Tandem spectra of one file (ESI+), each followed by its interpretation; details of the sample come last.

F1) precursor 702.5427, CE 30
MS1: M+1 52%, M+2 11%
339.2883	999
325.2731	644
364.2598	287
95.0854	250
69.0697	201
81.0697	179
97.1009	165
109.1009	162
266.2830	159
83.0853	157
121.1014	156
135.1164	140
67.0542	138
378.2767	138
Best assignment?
Ion formula C39H77NO7P+; adduct and structure open. Likely class: Glycerophospholipids. (p = 1.00). Observed at 20.5 min.
Annotated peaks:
  378.2767: C19H41NO4P+
  364.2598: C18H39NO4P+
  339.2883: C21H39O3+
  325.2731: C20H37O3+
  266.2830: C18H36N+
  135.1164: C10H15+
  121.1014: C9H13+
  109.1009: C8H13+
  97.1009: C7H13+
  95.0854: C7H11+
  83.0853: C6H11+
  81.0697: C6H9+
  69.0697: C5H9+
  67.0542: C5H7+

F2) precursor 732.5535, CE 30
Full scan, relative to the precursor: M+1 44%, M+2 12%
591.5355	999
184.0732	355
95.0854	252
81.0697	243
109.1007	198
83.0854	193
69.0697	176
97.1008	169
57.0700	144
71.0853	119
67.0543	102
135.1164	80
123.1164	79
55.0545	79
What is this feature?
Ion formula C40H79NO8P+; adduct and structure open. Likely class: Glycerophospholipids. (p = 1.00). Observed at 20.5 min.
Annotated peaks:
  184.0732: C5H15NO4P+
  135.1164: C10H15+
  123.1164: C9H15+
  109.1007: C8H13+
  97.1008: C7H13+
  95.0854: C7H11+
  83.0854: C6H11+
  81.0697: C6H9+
  71.0853: C5H11+
  69.0697: C5H9+
  67.0543: C5H7+
  57.0700: C4H9+
  55.0545: C4H7+

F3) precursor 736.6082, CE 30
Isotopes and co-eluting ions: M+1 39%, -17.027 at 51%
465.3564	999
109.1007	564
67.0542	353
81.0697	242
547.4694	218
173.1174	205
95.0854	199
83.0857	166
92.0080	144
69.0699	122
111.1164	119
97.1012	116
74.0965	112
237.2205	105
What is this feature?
Ion formula C44H82NO7+; adduct and structure open. Likely class: Glycerolipids. (p = 0.93). Observed at 20.6 min.
Annotated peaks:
  547.4694: C35H63O4+
  465.3564: C28H49O5+
  237.2205: C16H29O+
  173.1174: C9H17O3+
  111.1164: C8H15+
  109.1007: C8H13+
  97.1012: C7H13+
  95.0854: C7H11+
  83.0857: C6H11+
  81.0697: C6H9+
  69.0699: C5H9+
  67.0542: C5H7+

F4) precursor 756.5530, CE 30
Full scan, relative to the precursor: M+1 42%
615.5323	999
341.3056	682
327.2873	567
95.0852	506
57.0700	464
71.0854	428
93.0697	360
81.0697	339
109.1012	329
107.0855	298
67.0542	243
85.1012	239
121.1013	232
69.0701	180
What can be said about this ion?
Ion formula C42H79NO8P+; adduct and structure open. Likely class: Glycerophospholipids. (p = 1.00). Observed at 20.6 min.
Annotated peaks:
  615.5323: C40H71O4+
  341.3056: C24H39N+•
  121.1013: C9H13+
  109.1012: C8H13+
  107.0855: C8H11+
  95.0852: C7H11+
  93.0697: C7H9+
  85.1012: C6H13+
  81.0697: C6H9+
  71.0854: C5H11+
  69.0701: C5H9+
  67.0542: C5H7+
  57.0700: C4H9+

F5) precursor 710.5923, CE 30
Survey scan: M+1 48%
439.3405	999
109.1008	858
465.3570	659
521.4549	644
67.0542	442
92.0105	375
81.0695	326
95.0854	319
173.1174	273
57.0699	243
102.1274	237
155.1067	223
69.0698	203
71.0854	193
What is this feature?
Ion formula C42H80NO7+; adduct and structure open. Likely class: Glycerolipids. (p = 0.98). Observed at 20.6 min.
Annotated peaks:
  521.4549: C33H61O4+
  465.3570: C28H49O5+
  439.3405: C26H47O5+
  173.1174: C9H17O3+
  155.1067: C9H15O2+
  109.1008: C8H13+
  95.0854: C7H11+
  81.0695: C6H9+
  71.0854: C5H11+
  69.0698: C5H9+
  67.0542: C5H7+
  57.0699: C4H9+

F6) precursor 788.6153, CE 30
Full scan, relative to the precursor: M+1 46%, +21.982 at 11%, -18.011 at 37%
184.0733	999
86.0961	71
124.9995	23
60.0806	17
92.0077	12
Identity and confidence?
Fragments are those of a phosphatidylcholine. Mass fits PC 36:1, C44H86NO8P, as [M+H]+. Observed at 20.6 min.
Annotated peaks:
  184.0733: C5H15NO4P+
  86.0961: C5H12N+

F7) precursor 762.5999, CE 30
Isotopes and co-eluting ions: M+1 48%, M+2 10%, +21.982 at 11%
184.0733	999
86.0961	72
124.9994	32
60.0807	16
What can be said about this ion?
Lipid PC 34:0 (C42H84NO8P, [M+H]+); chains and positions are not fixed. (p = 0.94). Observed at 20.6 min.
Annotated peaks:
  184.0733: C5H15NO4P+
  86.0961: C5H12N+

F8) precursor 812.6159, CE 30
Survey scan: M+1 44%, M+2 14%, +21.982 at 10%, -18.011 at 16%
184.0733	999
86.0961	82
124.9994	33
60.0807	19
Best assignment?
Lipid PC 38:3 (C46H86NO8P, [M+H]+); chains and positions are not fixed. (p = 0.98). Observed at 20.6 min.
Annotated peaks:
  184.0733: C5H15NO4P+
  86.0961: C5H12N+

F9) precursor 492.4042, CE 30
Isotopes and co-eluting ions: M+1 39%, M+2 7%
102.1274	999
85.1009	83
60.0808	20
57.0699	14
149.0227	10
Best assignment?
Best ion formula, uncertain: C30H54NO4+. (p = 0.81). Observed at 20.6 min.
Annotated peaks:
  85.1009: C6H13+

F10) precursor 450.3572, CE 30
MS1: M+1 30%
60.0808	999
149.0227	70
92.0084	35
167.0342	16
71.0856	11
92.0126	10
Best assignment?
Ion formula C27H48NO4+; adduct and structure open. (p = 0.97). Observed at 20.6 min.
Annotated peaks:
  149.0227: C8H5O3+
  60.0808: C3H10N+

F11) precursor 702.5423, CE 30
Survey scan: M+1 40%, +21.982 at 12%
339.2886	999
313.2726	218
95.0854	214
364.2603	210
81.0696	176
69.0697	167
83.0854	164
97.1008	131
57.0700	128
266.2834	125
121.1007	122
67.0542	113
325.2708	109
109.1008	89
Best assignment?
Ion formula C39H77NO7P+; adduct and structure open. Likely class: Glycerophospholipids. (p = 0.99). Observed at 20.6 min.
Annotated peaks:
  364.2603: C18H39NO4P+
  339.2886: C21H39O3+
  313.2726: C19H37O3+
  266.2834: C18H36N+
  121.1007: C9H13+
  109.1008: C8H13+
  97.1008: C7H13+
  95.0854: C7H11+
  83.0854: C6H11+
  81.0696: C6H9+
  69.0697: C5H9+
  67.0542: C5H7+
  57.0700: C4H9+

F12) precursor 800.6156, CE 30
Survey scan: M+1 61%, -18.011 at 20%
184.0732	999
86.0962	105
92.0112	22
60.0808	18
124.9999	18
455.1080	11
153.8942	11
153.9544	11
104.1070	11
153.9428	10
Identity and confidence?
Ion formula C45H87NO8P+; adduct and structure open. Likely class: Glycerophospholipids. (p = 1.00). Observed at 20.7 min.
Annotated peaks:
  184.0732: C5H15NO4P+
  86.0962: C5H12N+

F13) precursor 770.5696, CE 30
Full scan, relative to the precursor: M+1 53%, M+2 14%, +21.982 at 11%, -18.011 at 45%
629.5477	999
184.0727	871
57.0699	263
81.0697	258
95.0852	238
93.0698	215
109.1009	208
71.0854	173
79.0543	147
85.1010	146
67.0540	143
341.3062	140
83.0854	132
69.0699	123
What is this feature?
Ion formula C43H81NO8P+; adduct and structure open. Likely class: Glycerophospholipids. (p = 0.99). Observed at 20.7 min.
Annotated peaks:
  629.5477: C41H73O4+
  341.3062: C24H39N+•
  184.0727: C5H15NO4P+
  109.1009: C8H13+
  95.0852: C7H11+
  93.0698: C7H9+
  85.1010: C6H13+
  83.0854: C6H11+
  81.0697: C6H9+
  79.0543: C6H7+
  71.0854: C5H11+
  69.0699: C5H9+
  67.0540: C5H7+
  57.0699: C4H9+

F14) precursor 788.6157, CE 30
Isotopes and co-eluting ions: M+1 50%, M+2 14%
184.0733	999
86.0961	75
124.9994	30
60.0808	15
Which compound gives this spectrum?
Lipid PC 36:1 (C44H86NO8P, [M+H]+); chains and positions are not fixed. (p = 0.96). Observed at 20.7 min.
Annotated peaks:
  184.0733: C5H15NO4P+
  86.0961: C5H12N+

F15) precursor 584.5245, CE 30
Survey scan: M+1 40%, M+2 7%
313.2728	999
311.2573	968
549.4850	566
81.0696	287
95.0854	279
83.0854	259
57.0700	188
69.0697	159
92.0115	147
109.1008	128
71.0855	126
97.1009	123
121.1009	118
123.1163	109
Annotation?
DG 16:0_16:1, C35H66O5, [M+NH4]+; diacylglycerol by its class-specific fragments. Double-bond positions are not determined. Observed at 20.7 min.
Annotated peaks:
  549.4850: C35H65O4+ loss of H2O + NH3
  313.2728: C19H37O3+
  311.2573: C19H35O3+
  123.1163: C9H15+
  121.1009: C9H13+
  109.1008: C8H13+
  97.1009: C7H13+
  95.0854: C7H11+
  83.0854: C6H11+
  81.0696: C6H9+
  71.0855: C5H11+
  69.0697: C5H9+
  57.0700: C4H9+

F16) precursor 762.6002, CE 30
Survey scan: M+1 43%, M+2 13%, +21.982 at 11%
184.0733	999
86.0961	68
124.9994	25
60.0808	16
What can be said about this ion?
Lipid PC 34:0 (C42H84NO8P, [M+H]+); chains and positions are not fixed. (p = 0.94). Observed at 20.7 min.
Annotated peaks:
  184.0733: C5H15NO4P+
  86.0961: C5H12N+

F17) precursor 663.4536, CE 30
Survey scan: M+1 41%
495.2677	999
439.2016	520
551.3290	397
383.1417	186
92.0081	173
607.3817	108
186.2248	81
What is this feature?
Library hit: Tris(2,4-di-tert-butylphenyl)phosphate; C42H63O4P; [M+H]+; CC(C)(C)c1ccc(OP(=O)(Oc2ccc(C(C)(C)C)cc2C(C)(C)C)Oc2ccc(C(C)(C)C)cc2C(C)(C)C)c(C(C)(C)C)c1. (Organic acids and derivatives / Organic phosphoric acids and derivatives). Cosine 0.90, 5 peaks. Observed at 20.7 min.
Annotated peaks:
  551.3290: C34H48O4P+
  439.2016: C26H32O4P+

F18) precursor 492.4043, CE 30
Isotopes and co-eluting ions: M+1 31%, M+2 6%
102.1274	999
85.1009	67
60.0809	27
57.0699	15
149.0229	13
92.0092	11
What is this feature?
Best ion formula, uncertain: C30H54NO4+. (p = 0.81). Observed at 20.7 min.
Annotated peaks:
  85.1009: C6H13+

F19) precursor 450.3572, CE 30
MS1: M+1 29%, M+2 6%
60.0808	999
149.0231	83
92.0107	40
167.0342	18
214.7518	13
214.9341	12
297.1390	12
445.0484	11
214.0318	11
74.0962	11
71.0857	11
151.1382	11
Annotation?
Ion formula C27H48NO4+; adduct and structure open. (p = 0.97). Observed at 20.7 min.
Annotated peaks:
  149.0231: C8H5O3+
  60.0808: C3H10N+

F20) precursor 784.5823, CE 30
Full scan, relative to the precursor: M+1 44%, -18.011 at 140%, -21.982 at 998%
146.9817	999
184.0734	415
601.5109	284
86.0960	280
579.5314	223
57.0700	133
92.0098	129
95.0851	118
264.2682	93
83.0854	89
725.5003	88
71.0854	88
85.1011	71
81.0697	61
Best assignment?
Tentative: PC 34:0 (C42H84NO8P, [M+Na]+). Sum composition; the individual chains are not resolved. (phosphatidylcholine). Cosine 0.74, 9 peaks. Observed at 20.7 min.
Annotated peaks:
  146.9817: C2H5NaO4P+
  95.0851: C7H11+
  86.0960: C5H12N+
  85.1011: C6H13+
  83.0854: C6H11+
  81.0697: C6H9+
  71.0854: C5H11+

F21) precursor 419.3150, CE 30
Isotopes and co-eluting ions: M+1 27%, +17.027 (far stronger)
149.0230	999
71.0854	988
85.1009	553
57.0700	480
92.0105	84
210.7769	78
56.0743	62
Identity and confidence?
Ion formula C26H43O4+; adduct and structure open. Likely class: Benzene and substituted derivatives. (p = 1.00). Observed at 20.8 min.
Annotated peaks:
  149.0230: C8H5O3+
  85.1009: C6H13+
  71.0854: C5H11+
  57.0700: C4H9+

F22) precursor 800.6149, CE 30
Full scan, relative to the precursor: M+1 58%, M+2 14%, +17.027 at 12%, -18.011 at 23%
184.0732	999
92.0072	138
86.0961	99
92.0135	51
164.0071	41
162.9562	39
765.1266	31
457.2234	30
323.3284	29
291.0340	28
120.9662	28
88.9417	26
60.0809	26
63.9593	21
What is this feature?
Ion formula C45H87NO8P+; adduct and structure open. Likely class: Glycerophospholipids. (p = 0.98). Observed at 20.8 min.
Annotated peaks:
  184.0732: C5H15NO4P+
  86.0961: C5H12N+

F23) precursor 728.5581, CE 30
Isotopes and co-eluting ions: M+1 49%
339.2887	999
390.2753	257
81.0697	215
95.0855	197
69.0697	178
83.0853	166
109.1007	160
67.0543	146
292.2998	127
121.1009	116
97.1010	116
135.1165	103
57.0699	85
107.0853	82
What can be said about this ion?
Ion formula C41H79NO7P+; adduct and structure open. Likely class: Glycerophospholipids. (p = 1.00). Observed at 20.8 min.
Annotated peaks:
  390.2753: C20H41NO4P+
  339.2887: C21H39O3+
  292.2998: C20H38N+
  135.1165: C10H15+
  121.1009: C9H13+
  109.1007: C8H13+
  107.0853: C8H11+
  97.1010: C7H13+
  95.0855: C7H11+
  83.0853: C6H11+
  81.0697: C6H9+
  69.0697: C5H9+
  67.0543: C5H7+
  57.0699: C4H9+

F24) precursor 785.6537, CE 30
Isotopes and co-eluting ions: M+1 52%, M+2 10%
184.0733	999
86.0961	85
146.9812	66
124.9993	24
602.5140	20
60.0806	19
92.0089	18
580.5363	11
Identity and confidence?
Lipid SM 40:2;O2 (C45H89N2O6P, [M+H]+); chains and positions are not fixed. (p = 0.96). Observed at 20.8 min.
Annotated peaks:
  184.0733: C5H15NO4P+
  86.0961: C5H12N+

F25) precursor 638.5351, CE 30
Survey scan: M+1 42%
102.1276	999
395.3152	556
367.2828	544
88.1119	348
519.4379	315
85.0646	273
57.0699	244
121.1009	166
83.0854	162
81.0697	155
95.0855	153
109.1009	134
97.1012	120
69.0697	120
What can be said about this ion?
Ion formula C38H72NO6+; adduct and structure open. Likely class: Glycerolipids. (p = 0.98). Observed at 20.8 min.
Annotated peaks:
  519.4379: C33H59O4+
  395.3152: C24H43O4+
  367.2828: C22H39O4+
  121.1009: C9H13+
  109.1009: C8H13+
  97.1012: C7H13+
  95.0855: C7H11+
  85.0646: C5H9O+
  83.0854: C6H11+
  81.0697: C6H9+
  69.0697: C5H9+
  57.0699: C4H9+

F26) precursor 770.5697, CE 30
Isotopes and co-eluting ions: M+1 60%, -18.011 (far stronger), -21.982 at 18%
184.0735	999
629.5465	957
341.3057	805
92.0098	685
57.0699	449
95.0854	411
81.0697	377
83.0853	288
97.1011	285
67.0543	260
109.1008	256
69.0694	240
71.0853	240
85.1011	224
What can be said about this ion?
Ion formula C43H81NO8P+; adduct and structure open. Likely class: Glycerophospholipids. (p = 1.00). Observed at 20.8 min.
Annotated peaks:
  629.5465: C41H73O4+
  341.3057: C24H39N+•
  184.0735: C5H15NO4P+
  109.1008: C8H13+
  97.1011: C7H13+
  95.0854: C7H11+
  85.1011: C6H13+
  83.0853: C6H11+
  81.0697: C6H9+
  71.0853: C5H11+
  69.0694: C5H9+
  67.0543: C5H7+
  57.0699: C4H9+

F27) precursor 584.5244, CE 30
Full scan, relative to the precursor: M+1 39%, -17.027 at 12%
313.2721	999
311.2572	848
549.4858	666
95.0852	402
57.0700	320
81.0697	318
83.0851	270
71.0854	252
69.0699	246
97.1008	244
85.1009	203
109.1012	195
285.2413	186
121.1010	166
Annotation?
DG 16:0_16:1, C35H66O5, [M+NH4]+; diacylglycerol by its class-specific fragments. Double-bond positions are not determined. Observed at 20.8 min.
Annotated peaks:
  549.4858: C35H65O4+ loss of H2O + NH3
  313.2721: C19H37O3+
  311.2572: C19H35O3+
  285.2413: C17H33O3+
  121.1010: C9H13+
  109.1012: C8H13+
  97.1008: C7H13+
  95.0852: C7H11+
  85.1009: C6H13+
  83.0851: C6H11+
  81.0697: C6H9+
  71.0854: C5H11+
  69.0699: C5H9+
  57.0700: C4H9+

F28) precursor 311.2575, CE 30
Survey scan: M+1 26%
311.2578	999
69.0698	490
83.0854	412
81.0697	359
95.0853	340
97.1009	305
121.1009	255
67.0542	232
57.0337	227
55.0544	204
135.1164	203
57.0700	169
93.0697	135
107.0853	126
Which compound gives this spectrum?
Ion formula C19H35O3+; adduct and structure open. Likely class: Glycerolipids. May be an in-source fragment. (p = 1.00). Observed at 20.8 min.
Annotated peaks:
  311.2578: C19H35O3+ (precursor)
  135.1164: C10H15+
  121.1009: C9H13+
  107.0853: C8H11+
  97.1009: C7H13+
  95.0853: C7H11+
  93.0697: C7H9+
  83.0854: C6H11+
  81.0697: C6H9+
  69.0698: C5H9+
  67.0542: C5H7+
  57.0700: C4H9+
  57.0337: C3H5O+
  55.0544: C4H7+

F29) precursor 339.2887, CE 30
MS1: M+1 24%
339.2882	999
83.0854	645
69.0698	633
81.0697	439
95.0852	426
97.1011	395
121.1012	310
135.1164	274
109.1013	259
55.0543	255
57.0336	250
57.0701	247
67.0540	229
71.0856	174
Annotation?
Ion formula C21H39O3+; adduct and structure open. Likely class: Glycerolipids. May be an in-source fragment. (p = 1.00). Observed at 20.8 min.
Annotated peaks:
  339.2882: C21H39O3+ (precursor)
  135.1164: C10H15+
  121.1012: C9H13+
  109.1013: C8H13+
  97.1011: C7H13+
  95.0852: C7H11+
  83.0854: C6H11+
  81.0697: C6H9+
  71.0856: C5H11+
  69.0698: C5H9+
  67.0540: C5H7+
  57.0701: C4H9+
  57.0336: C3H5O+
  55.0543: C4H7+

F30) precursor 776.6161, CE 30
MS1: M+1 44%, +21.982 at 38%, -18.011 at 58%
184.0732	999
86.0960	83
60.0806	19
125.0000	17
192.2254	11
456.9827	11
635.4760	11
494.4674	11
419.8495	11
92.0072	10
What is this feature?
Level 3: PC 35:0 | C43H86NO8P | [M+H]+. Sum composition; the individual chains are not resolved. Observed at 20.8 min.
Annotated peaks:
  184.0732: C5H15NO4P+
  86.0960: C5H12N+

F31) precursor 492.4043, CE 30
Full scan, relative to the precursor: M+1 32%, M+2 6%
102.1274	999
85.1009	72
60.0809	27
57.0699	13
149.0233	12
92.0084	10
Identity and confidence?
Best ion formula, uncertain: C30H54NO4+. (p = 0.81). Observed at 20.9 min.
Annotated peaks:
  85.1009: C6H13+

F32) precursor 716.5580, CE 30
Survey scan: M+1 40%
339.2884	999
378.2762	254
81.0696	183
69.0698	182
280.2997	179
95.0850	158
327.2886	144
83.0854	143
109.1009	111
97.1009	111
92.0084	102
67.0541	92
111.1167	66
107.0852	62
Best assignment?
Ion formula C40H79NO7P+; adduct and structure open. Likely class: Glycerophospholipids. (p = 1.00). Observed at 20.9 min.
Annotated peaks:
  378.2762: C19H41NO4P+
  339.2884: C21H39O3+
  327.2886: C20H39O3+
  280.2997: C19H38N+
  111.1167: C8H15+
  109.1009: C8H13+
  107.0852: C8H11+
  97.1009: C7H13+
  95.0850: C7H11+
  83.0854: C6H11+
  81.0696: C6H9+
  69.0698: C5H9+
  67.0541: C5H7+

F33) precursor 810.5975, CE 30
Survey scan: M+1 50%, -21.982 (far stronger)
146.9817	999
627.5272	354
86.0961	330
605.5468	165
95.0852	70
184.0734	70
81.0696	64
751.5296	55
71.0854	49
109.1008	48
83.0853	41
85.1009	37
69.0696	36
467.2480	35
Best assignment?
Lipid PC 36:1 (C44H86NO8P, [M+Na]+); chains and positions are not fixed. Another ion of the same compound would help confirm this. (p = 0.90). Observed at 20.9 min.
Annotated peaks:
  146.9817: C2H5NaO4P+
  109.1008: C8H13+
  95.0852: C7H11+
  86.0961: C5H12N+
  83.0853: C6H11+
  81.0696: C6H9+
  71.0854: C5H11+

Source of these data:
Source: Mus musculus
Acquired on: Thermo Q Exactive Orbitrap
Material: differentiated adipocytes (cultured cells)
Dose: 100 uM
Genotype: wild type
Strain: 3T3-L1
Treatment: branched-chain fatty acid mix (iso-FA 16:0, iso-FA 17:0, anteiso-FA 17:0)
Time: 96 h
Project: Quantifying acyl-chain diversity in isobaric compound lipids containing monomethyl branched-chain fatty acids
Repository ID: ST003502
